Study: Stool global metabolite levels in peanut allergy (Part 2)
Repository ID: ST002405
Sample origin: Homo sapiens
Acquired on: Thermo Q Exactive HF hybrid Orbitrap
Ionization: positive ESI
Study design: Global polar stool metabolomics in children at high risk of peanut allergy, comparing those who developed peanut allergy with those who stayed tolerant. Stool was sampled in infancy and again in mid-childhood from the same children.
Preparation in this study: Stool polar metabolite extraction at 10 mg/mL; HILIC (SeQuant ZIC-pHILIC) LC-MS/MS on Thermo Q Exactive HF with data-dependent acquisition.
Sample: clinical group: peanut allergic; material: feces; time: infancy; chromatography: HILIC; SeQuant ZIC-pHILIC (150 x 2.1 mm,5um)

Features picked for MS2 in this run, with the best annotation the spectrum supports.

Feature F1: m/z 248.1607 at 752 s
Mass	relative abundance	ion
56.0504	143	C3H6N+
74.0608	221
84.0815	899	C5H10N+
101.1079	82	C5H13N2+
129.1025	490	C6H13N2O+
130.0870	146	C6H12NO2+
147.1130	385	C6H15N2O2+
230.1498	177	C10H20N3O3+ (loss of H2O)
248.1602	1000	C10H22N3O4+ precursor
Call: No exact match. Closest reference: Lysyl-serine, NCCCCC(N)C(=O)NC(CO)C(=O)O ([M+H]+ 234.1448), shifted by +14.0157 (+CH2). (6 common, 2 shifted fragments) Formula C10H21N3O4, [M+H]+. Suggests one more CH2 (methylated form or homolog). The scaffold is a hypothesis.

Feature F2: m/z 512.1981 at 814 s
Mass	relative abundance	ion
69.0344	53	C4H5O+
75.0449	153	C3H7O2+
84.0450	101	C4H6NO+
96.0449	354	C5H6NO+
98.0609	66	C5H8NO+
126.0552	170	C6H8NO2+
138.0551	893	C7H8NO2+
144.0663	95	C6H10NO3+
168.0656	423	C8H10NO3+
186.0758	228	C8H12NO4+
204.0868	952	C8H14NO5+
366.1411	386	C14H24NO10+
512.1979	1000	C20H34NO14+ precursor
Call: Ion formula C20H34NO14+; adduct and structure open. Likely class: Organooxygen compounds. Confidence 1.00.

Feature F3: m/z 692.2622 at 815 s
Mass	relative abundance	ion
69.0344	86	C4H5O+
75.0449	48	C3H7O2+
84.0451	164	C4H6NO+
96.0450	531	C5H6NO+
97.0288	70	C5H5O2+
98.0606	69	C5H8NO+
126.0552	153	C6H8NO2+
138.0551	1000	C7H8NO2+
144.0657	89	C6H10NO3+
168.0656	514	C8H10NO3+
186.0762	199	C8H12NO4+
204.0869	742	C8H14NO5+
366.1395	611	C14H24NO10+
512.1977	647	C20H34NO14+
528.1898	42
546.2028	146	C20H36NO16+
674.2482	52	C26H44NO19+ (loss of H2O)
692.2605	179	C26H46NO20+ precursor
Call: Ion formula C26H46NO20+; adduct and structure open. Likely class: Organooxygen compounds. Confidence 1.00.

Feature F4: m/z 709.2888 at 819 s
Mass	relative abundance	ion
69.0344	70	C4H5O+
84.0450	139	C4H6NO+
96.0451	496	C5H6NO+
97.0290	74	C5H5O2+
98.0607	50	C5H8NO+
126.0553	134	C6H8NO2+
138.0551	990	C7H8NO2+
144.0658	86	C6H10NO3+
168.0658	585	C8H10NO3+
186.0761	209	C8H12NO4+
204.0868	1000	C8H14NO5+
300.3696	76
366.1398	613	C14H24NO10+
512.1981	658	C20H34NO14+
546.2014	153	C20H36NO16+
674.2487	65	C26H44NO19+ (loss of H2O + NH3)
692.2605	378	C26H46NO20+ (loss of NH3)
Call: Ion formula C26H49N2O20+; adduct and structure open. Likely class: Organooxygen compounds. Confidence 0.93.

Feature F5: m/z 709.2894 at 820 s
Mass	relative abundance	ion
69.0343	94	C4H5O+
84.0451	121	C4H6NO+
96.0450	479	C5H6NO+
97.0291	46	C5H5O2+
98.0610	52	C5H8NO+
126.0553	131	C6H8NO2+
138.0551	1000	C7H8NO2+
144.0658	69	C6H10NO3+
168.0657	578	C8H10NO3+
186.0762	183	C8H12NO4+
204.0868	894	C8H14NO5+
366.1396	555	C14H24NO10+
512.1974	625	C20H34NO14+
546.2040	152	C20H36NO16+
674.2519	68	C26H44NO19+ (loss of H2O + NH3)
692.2614	380	C26H46NO20+ (loss of NH3)
Call: Ion formula C26H49N2O20+; adduct and structure open. Likely class: Organooxygen compounds. Confidence 0.93.

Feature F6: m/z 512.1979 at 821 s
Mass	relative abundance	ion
57.0345	56	C3H5O+
69.0344	61	C4H5O+
75.0449	95	C3H7O2+
84.0450	93	C4H6NO+
96.0450	448	C5H6NO+
97.0293	53	C5H5O2+
98.0607	83	C5H8NO+
126.0553	187	C6H8NO2+
138.0551	1000	C7H8NO2+
144.0657	75	C6H10NO3+
168.0658	437	C8H10NO3+
186.0760	216	C8H12NO4+
204.0869	956	C8H14NO5+
366.1398	452	C14H24NO10+
512.1983	964	C20H34NO14+ precursor
Call: Ion formula C20H34NO14+; adduct and structure open. Likely class: Organooxygen compounds. Confidence 1.00.

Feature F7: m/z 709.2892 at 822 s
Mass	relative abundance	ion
69.0344	99	C4H5O+
84.0452	113	C4H6NO+
96.0450	536	C5H6NO+
97.0292	58	C5H5O2+
98.0605	84	C5H8NO+
126.0552	143	C6H8NO2+
138.0551	1000	C7H8NO2+
144.0659	70	C6H10NO3+
168.0657	527	C8H10NO3+
186.0762	205	C8H12NO4+
204.0870	905	C8H14NO5+
300.3204	52
366.1399	534	C14H24NO10+
512.1987	683	C20H34NO14+
528.1933	55	C20H34NO15+
546.2047	154	C20H36NO16+
674.2520	76	C26H44NO19+ (loss of H2O + NH3)
692.2607	405	C26H46NO20+ (loss of NH3)
Call: Ion formula C26H49N2O20+; adduct and structure open. Likely class: Organooxygen compounds. Confidence 0.93.

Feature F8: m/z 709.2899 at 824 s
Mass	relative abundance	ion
69.0346	70	C4H5O+
84.0451	137	C4H6NO+
96.0450	495	C5H6NO+
98.0607	77	C5H8NO+
126.0554	128	C6H8NO2+
138.0551	1000	C7H8NO2+
144.0659	84	C6H10NO3+
168.0657	546	C8H10NO3+
186.0761	242	C8H12NO4+
204.0869	929	C8H14NO5+
366.1401	578	C14H24NO10+
367.1422	92
512.1986	762	C20H34NO14+
546.2015	169	C20H36NO16+
674.2508	82	C26H44NO19+ (loss of H2O + NH3)
692.2605	384	C26H46NO20+ (loss of NH3)
Call: Ion formula C26H49N2O20+; adduct and structure open. Likely class: Organooxygen compounds. Confidence 0.93.

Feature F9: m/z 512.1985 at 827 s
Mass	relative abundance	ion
69.0344	82	C4H5O+
75.0448	131	C3H7O2+
84.0451	107	C4H6NO+
96.0450	436	C5H6NO+
97.0290	64	C5H5O2+
98.0607	68	C5H8NO+
126.0554	145	C6H8NO2+
138.0552	952	C7H8NO2+
144.0661	100	C6H10NO3+
168.0656	420	C8H10NO3+
186.0765	260	C8H12NO4+
204.0869	1000	C8H14NO5+
366.1402	524	C14H24NO10+
512.1985	946	C20H34NO14+ precursor
Call: Ion formula C20H34NO14+; adduct and structure open. Likely class: Organooxygen compounds. Confidence 1.00.

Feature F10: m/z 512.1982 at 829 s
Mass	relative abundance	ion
57.0345	53	C3H5O+
69.0343	54	C4H5O+
75.0449	85	C3H7O2+
84.0451	92	C4H6NO+
96.0450	363	C5H6NO+
97.0292	55	C5H5O2+
98.0607	82	C5H8NO+
126.0549	128	C6H8NO2+
138.0551	908	C7H8NO2+
144.0651	97	C6H10NO3+
168.0658	471	C8H10NO3+
186.0764	248	C8H12NO4+
204.0869	935	C8H14NO5+
366.1402	405	C14H24NO10+
512.1978	1000	C20H34NO14+ precursor
Call: Ion formula C20H34NO14+; adduct and structure open. Likely class: Organooxygen compounds. Confidence 1.00.

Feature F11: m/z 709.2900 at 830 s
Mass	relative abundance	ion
69.0344	100	C4H5O+
81.0343	55	C5H5O+
84.0453	112	C4H6NO+
96.0450	528	C5H6NO+
98.0612	79
126.0551	186	C6H8NO2+
138.0551	1000	C7H8NO2+
139.0590	78
144.0662	89	C6H10NO3+
168.0657	545	C8H10NO3+
186.0762	232	C8H12NO4+
204.0869	896	C8H14NO5+
366.1395	552	C14H24NO10+
367.1425	152
512.1986	590	C20H34NO14+
546.2034	116	C20H36NO16+
674.2513	72	C26H44NO19+ (loss of H2O + NH3)
692.2593	248	C26H46NO20+ (loss of NH3)
Call: Ion formula C26H49N2O20+; adduct and structure open. Likely class: Organooxygen compounds. Confidence 0.93.

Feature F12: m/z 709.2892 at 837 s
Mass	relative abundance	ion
69.0342	69	C4H5O+
84.0450	138	C4H6NO+
96.0450	541	C5H6NO+
97.0289	65	C5H5O2+
98.0606	54	C5H8NO+
109.0284	43	C6H5O2+
126.0554	175	C6H8NO2+
138.0551	1000	C7H8NO2+
139.0592	110
144.0657	68	C6H10NO3+
168.0657	522	C8H10NO3+
169.0688	64
186.0758	206	C8H12NO4+
204.0868	780	C8H14NO5+
300.3145	75
366.1401	594	C14H24NO10+
367.1446	262
512.1975	500	C20H34NO14+
546.2064	108
674.2461	59
692.2625	267	C26H46NO20+ (loss of NH3)
Call: Ion formula C26H49N2O20+; adduct and structure open. Likely class: Organooxygen compounds. Confidence 0.93.

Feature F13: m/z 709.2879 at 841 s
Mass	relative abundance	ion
69.0344	78	C4H5O+
84.0452	112	C4H6NO+
96.0449	466	C5H6NO+
98.0606	63	C5H8NO+
126.0550	146	C6H8NO2+
138.0550	1000	C7H8NO2+
139.0588	109
144.0659	86	C6H10NO3+
168.0656	529	C8H10NO3+
169.0686	56
186.0760	181	C8H12NO4+
204.0868	726	C8H14NO5+
205.0903	62
300.3726	45
366.1399	601	C14H24NO10+
367.1442	335	C24H19N2O2+
512.1976	453	C20H34NO14+
546.2031	99	C20H36NO16+
674.2498	61	C26H44NO19+ (loss of H2O + NH3)
692.2618	214	C26H46NO20+ (loss of NH3)
Call: Ion formula C26H49N2O20+; adduct and structure open. Likely class: Organooxygen compounds. Confidence 0.93.

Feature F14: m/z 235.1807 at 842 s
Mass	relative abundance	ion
58.0660	65	C3H8N+
86.0971	1000	C5H12N+
235.1808	454	C14H23N2O+ precursor
Call: Likely formula C14H22N2O ([M+H]+, ion C14H23N2O+). Confidence 0.99.

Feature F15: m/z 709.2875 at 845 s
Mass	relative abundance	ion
69.0342	82	C4H5O+
84.0451	115	C4H6NO+
96.0450	543	C5H6NO+
97.0288	65	C5H5O2+
97.0486	45
98.0607	62	C5H8NO+
109.0292	43	C6H5O2+
126.0551	171	C6H8NO2+
138.0551	1000	C7H8NO2+
139.0585	131
144.0656	71	C6H10NO3+
168.0656	615	C8H10NO3+
169.0691	76
186.0763	197	C8H12NO4+
204.0869	794	C8H14NO5+
205.0906	56
366.1398	617	C14H24NO10+
367.1438	291
512.1979	518	C20H34NO14+
546.2069	103
674.2514	49	C26H44NO19+ (loss of H2O + NH3)
692.2606	241	C26H46NO20+ (loss of NH3)
Call: Ion formula C26H49N2O20+; adduct and structure open. Likely class: Organooxygen compounds. Confidence 0.93.

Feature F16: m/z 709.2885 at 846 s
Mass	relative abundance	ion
69.0343	83	C4H5O+
84.0452	94	C4H6NO+
96.0450	582	C5H6NO+
97.0290	67	C5H5O2+
97.0485	44
98.0612	61	C5H8NO+
126.0553	153	C6H8NO2+
138.0551	1000	C7H8NO2+
139.0587	99
144.0663	65	C6H10NO3+
168.0656	512	C8H10NO3+
169.0686	67
186.0763	166	C8H12NO4+
204.0869	724	C8H14NO5+
205.0900	45
366.1397	633	C14H24NO10+
367.1438	313
512.1974	500	C20H34NO14+
546.2042	98	C20H36NO16+
674.2486	50	C26H44NO19+ (loss of H2O + NH3)
692.2609	209	C26H46NO20+ (loss of NH3)
Call: Ion formula C26H49N2O20+; adduct and structure open. Likely class: Organooxygen compounds. Confidence 0.93.

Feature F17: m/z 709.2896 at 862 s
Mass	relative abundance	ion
69.0343	96	C4H5O+
84.0451	136	C4H6NO+
96.0450	527	C5H6NO+
97.0290	61	C5H5O2+
98.0605	57	C5H8NO+
126.0553	114	C6H8NO2+
138.0551	1000	C7H8NO2+
139.0587	104
144.0660	60	C6H10NO3+
168.0655	468	C8H10NO3+
169.0685	60
186.0761	189	C8H12NO4+
204.0869	748	C8H14NO5+
205.0900	52
366.1399	587	C14H24NO10+
367.1429	213
512.1980	517	C20H34NO14+
546.2011	75	C20H36NO16+
692.2594	213	C26H46NO20+ (loss of NH3)
Call: Ion formula C26H49N2O20+; adduct and structure open. Likely class: Organooxygen compounds. Confidence 0.93.

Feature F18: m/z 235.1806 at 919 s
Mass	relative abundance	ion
58.0661	48	C3H8N+
86.0971	1000	C5H12N+
235.1808	539	C14H23N2O+ precursor
Call: Likely formula C14H22N2O ([M+H]+, ion C14H23N2O+). Confidence 0.99.

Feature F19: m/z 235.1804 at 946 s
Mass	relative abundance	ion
58.0660	57	C3H8N+
86.0971	1000	C5H12N+
235.1808	525	C14H23N2O+ precursor
Call: Likely formula C14H22N2O ([M+H]+, ion C14H23N2O+). Confidence 0.99.

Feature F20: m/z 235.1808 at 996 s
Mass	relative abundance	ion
58.0660	58	C3H8N+
86.0971	1000	C5H12N+
235.1806	476	C14H23N2O+ precursor
Call: Likely formula C14H22N2O ([M+H]+, ion C14H23N2O+). Confidence 0.99.

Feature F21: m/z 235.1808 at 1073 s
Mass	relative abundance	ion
58.0661	62	C3H8N+
86.0972	1000	C5H12N+
235.1807	503	C14H23N2O+ precursor
Call: Likely formula C14H22N2O ([M+H]+, ion C14H23N2O+). Confidence 0.99.

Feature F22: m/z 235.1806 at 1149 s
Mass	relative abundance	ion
58.0660	63	C3H8N+
86.0971	1000	C5H12N+
235.1808	462	C14H23N2O+ precursor
Call: Likely formula C14H22N2O ([M+H]+, ion C14H23N2O+). Confidence 0.99.

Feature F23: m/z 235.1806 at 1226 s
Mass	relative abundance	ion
58.0660	67	C3H8N+
86.0971	1000	C5H12N+
235.1807	470	C14H23N2O+ precursor
Call: Likely formula C14H22N2O ([M+H]+, ion C14H23N2O+). Confidence 0.99.

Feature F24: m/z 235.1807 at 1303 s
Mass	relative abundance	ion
58.0660	51	C3H8N+
86.0971	1000	C5H12N+
235.1807	435	C14H23N2O+ precursor
Call: Likely formula C14H22N2O ([M+H]+, ion C14H23N2O+). Confidence 0.99.

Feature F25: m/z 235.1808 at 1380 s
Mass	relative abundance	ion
58.0660	65	C3H8N+
86.0972	1000	C5H12N+
235.1808	487	C14H23N2O+ precursor
Call: Likely formula C14H22N2O ([M+H]+, ion C14H23N2O+). Confidence 0.99.
